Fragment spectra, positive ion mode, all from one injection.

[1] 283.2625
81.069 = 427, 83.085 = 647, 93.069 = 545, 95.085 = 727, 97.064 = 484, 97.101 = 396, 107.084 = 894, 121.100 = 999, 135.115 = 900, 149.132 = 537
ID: Composition C18H35O2+; not identified further. Class: Fatty Acyls. (p = 1.00). tR 432 s.
Peak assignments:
- 149.132 C11H17+
- 135.115 C10H15+
- 121.100 C9H13+
- 107.084 C8H11+
- 97.101 C7H13+
- 97.064 C6H9O+
- 95.085 C7H11+
- 93.069 C7H9+
- 83.085 C6H11+
- 81.069 C6H9+

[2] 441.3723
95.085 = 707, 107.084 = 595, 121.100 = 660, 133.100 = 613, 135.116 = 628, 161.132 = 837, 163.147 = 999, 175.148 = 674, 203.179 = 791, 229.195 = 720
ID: C30H48O2, seen as [M+H]+. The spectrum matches Soyaspongenol C, CC1(C)C=CC2(C)CCC3(C)C(=CCC4C5(C)CCC(O)C(C)(CO)C5CCC43C)C2C1 (MSI level 2). Compound class: Prenol lipids. tR 440 s.
Peak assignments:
- 229.195 C17H25+
- 203.179 C15H23+
- 175.148 C13H19+
- 163.147 C12H19+
- 161.132 C12H17+
- 135.116 C10H15+
- 133.100 C10H13+
- 121.100 C9H13+
- 107.084 C8H11+
- 95.085 C7H11+

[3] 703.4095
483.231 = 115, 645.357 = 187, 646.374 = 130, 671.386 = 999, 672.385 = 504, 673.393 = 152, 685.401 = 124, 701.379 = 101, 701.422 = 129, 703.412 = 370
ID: No confident match or formula. tR 627 s.

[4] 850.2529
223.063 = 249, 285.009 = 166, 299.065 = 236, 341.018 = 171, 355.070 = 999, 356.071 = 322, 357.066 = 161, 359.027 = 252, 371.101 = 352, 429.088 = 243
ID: Unknown. tR 629 s.

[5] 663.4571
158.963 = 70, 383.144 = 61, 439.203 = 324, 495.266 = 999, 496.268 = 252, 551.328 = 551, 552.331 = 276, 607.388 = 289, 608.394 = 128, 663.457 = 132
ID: [M+H]+ of Tris(2,4-di-tert-butylphenyl)phosphate (C42H63O4P); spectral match. CC(C)(C)c1ccc(OP(=O)(Oc2ccc(C(C)(C)C)cc2C(C)(C)C)Oc2ccc(C(C)(C)C)cc2C(C)(C)C)c(C(C)(C)C)c1. Class: Organic acids and derivatives / Organic phosphoric acids and derivatives. tR 679 s.
Peak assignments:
- 663.457 precursor
- 607.388 C38H56O4P+ (loss of C4H8)
- 552.331 C34H49O4P+•
- 551.328 C34H48O4P+
- 495.266 C30H40O4P+
- 439.203 C26H32O4P+

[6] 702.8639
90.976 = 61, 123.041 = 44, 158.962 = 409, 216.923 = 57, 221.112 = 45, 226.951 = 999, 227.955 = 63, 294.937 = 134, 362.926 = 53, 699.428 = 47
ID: No confident match or formula. tR 716 s.

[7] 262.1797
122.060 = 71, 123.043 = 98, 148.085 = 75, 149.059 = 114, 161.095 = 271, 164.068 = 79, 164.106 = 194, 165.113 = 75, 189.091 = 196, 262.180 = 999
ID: Composition C16H24NO2+; not identified further. (p = 0.98). tR 726 s.
Peak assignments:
- 262.180 precursor
- 189.091 C12H13O2+ (loss of C4H11N)
- 164.106 C10H14NO+ (loss of C6H10O)
- 161.095 C11H13O+
- 149.059 C9H9O2+
- 123.043 C7H7O2+
- 122.060 C7H8NO+
Possible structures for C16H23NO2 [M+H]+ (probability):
- CCCCCc1cc(O)c2c(c1)OC(C)(C)CC2=N (in silico): 0.05
- 3,5-di(propan-2-yl)-4-prop-2-enoxybenzamide, C=CCOc1c(C(C)C)cc(C(N)=O)cc1C(C)C: 0.05
- CC(C)(C)C1=CC(=CC(N)=O)C=C(C(C)(C)C)C1=O: 0.03
- other: 0.87

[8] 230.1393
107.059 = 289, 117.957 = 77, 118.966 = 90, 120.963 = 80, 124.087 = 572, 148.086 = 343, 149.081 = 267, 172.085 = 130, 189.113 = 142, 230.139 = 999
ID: Composition C12H16N5+; not identified further. Class: Diazines. (p = 1.00). tR 734 s.
Peak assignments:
- 230.139 precursor
- 189.113 C10H13N4+ (loss of C2H3N)
- 172.085 C10H10N3+ (loss of C2H6N2)
- 149.081 C7H9N4+ (loss of C5H7N)
- 148.086 C8H10N3+ (loss of C4H6N2)
- 124.087 C6H10N3+
- 107.059 C6H7N2+

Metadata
Sample origin: Acinonyx jubatus
Acquired on: maXis
Method: C18 positive ESI maXis
Material: feces
Health: healthy
Data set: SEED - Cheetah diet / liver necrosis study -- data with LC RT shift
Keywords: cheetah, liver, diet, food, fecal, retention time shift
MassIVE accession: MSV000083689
